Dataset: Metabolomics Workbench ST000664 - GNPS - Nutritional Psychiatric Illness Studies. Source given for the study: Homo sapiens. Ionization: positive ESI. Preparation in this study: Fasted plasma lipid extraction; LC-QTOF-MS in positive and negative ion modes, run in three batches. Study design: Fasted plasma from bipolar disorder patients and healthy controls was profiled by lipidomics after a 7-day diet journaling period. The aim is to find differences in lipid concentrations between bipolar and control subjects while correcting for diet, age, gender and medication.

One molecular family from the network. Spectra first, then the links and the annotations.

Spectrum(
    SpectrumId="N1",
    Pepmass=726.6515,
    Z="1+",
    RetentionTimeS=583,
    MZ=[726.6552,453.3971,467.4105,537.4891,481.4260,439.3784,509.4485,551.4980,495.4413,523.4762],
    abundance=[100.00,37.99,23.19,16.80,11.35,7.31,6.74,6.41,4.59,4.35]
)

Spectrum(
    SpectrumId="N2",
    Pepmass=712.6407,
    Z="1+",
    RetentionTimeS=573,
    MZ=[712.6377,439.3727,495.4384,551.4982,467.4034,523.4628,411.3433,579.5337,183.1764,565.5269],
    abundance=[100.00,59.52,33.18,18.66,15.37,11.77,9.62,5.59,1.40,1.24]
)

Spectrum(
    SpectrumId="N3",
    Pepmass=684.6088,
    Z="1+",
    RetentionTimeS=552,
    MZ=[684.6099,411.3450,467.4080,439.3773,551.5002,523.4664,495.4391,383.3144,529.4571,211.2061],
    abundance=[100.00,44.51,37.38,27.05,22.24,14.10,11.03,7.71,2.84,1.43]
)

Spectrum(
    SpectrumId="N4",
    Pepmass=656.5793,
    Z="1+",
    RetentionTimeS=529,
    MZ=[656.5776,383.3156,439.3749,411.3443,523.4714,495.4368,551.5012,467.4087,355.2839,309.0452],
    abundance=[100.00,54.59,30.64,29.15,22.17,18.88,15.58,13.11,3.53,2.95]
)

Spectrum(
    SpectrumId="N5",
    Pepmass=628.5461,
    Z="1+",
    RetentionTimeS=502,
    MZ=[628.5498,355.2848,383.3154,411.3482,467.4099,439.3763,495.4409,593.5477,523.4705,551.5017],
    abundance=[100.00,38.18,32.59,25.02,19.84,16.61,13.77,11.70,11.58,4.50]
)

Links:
N4 = N5 +C2H4 (28.0332)
N3 = N5 +C4H8 (56.0627)
N2 = N5 +C6H12 (84.0947)
N1 = N5 +C7H14 (98.1054)

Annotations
N5: Ion formula probably C37H74NO6+.
N4: triacylglycerol; TG 36:0; C39H74O6; [M+NH4]+. Only the total of carbons and double bonds is known.
N3: Lipid: TG 38:0 (C41H78O6, [M+NH4]+). Only the total of carbons and double bonds is known.
N2: Lipid TG 40:0 (C43H82O6, [M+NH4]+), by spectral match. Sum composition; the individual chains are not resolved.
N1: Ion formula probably C44H88NO6+.
